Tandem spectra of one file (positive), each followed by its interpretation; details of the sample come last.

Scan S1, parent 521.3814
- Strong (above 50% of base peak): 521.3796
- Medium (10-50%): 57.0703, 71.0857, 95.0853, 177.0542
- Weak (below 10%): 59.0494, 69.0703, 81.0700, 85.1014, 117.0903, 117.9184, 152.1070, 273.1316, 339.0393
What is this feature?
C29H54NaO6+; most likely C29H54O6 as [M+Na]+. No structure assigned. This ion alone may not settle the call. Estimated probability 0.90. Eluted at 9.4 min.
Peak assignments: 57.0703: C4H9+ | 59.0494: C3H7O+ | 69.0703: C5H9+ | 71.0857: C5H11+ | 81.0700: C6H9+ | 85.1014: C6H13+ | 95.0853: C7H11+ | 117.0903: C6H13O2+ | 177.0542: C10H9O3+ | 273.1316: C11H22NaO6+ | 521.3796: C29H54NaO6+ (precursor)

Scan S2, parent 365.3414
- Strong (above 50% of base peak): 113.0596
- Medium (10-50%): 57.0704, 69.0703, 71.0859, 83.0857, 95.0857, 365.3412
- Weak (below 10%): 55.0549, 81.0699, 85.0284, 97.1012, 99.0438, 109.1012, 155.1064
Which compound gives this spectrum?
Ion formula C24H45O2+; adduct and structure open. Estimated probability 0.98. Eluted at 9.6 min.
Peak assignments: 55.0549: C4H7+ | 57.0704: C4H9+ | 69.0703: C5H9+ | 71.0859: C5H11+ | 81.0699: C6H9+ | 83.0857: C6H11+ | 85.0284: C4H5O2+ | 95.0857: C7H11+ | 97.1012: C7H13+ | 99.0438: C5H7O2+ | 109.1012: C8H13+ | 113.0596: C6H9O2+ | 155.1064: C9H15O2+ | 365.3412: C24H45O2+ (precursor)

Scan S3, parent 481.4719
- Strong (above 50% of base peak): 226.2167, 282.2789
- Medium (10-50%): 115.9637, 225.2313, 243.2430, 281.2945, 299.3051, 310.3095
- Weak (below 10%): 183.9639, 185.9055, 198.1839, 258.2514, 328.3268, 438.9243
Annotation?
C30H61N2O2+; most likely C30H60N2O2 as [M+H]+. No structure assigned. Estimated probability 0.93. Eluted at 9.7 min.
Peak assignments: 226.2167: C14H28NO+ | 243.2430: C14H31N2O+ | 281.2945: C18H37N2+ | 282.2789: C18H36NO+ | 299.3051: C18H39N2O+ | 310.3095: C20H40NO+
Chance of each structure for C30H60N2O2 [M+H]+: CCCCCCCCCCCCCCCC(=O)NCCNC(=O)CCCCCCCCCCC (in silico): 0.18 | other: 0.82

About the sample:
Sample origin: Mus musculus
Instrument: Q Exactive
Health: healthy
Extract: methanol-water (4:1)
Method: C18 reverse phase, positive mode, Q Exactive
Strain: C57BL/6N
Material: serum
Treatment: control (no sleep deprivation)
Data set: ONR Primary - plasma
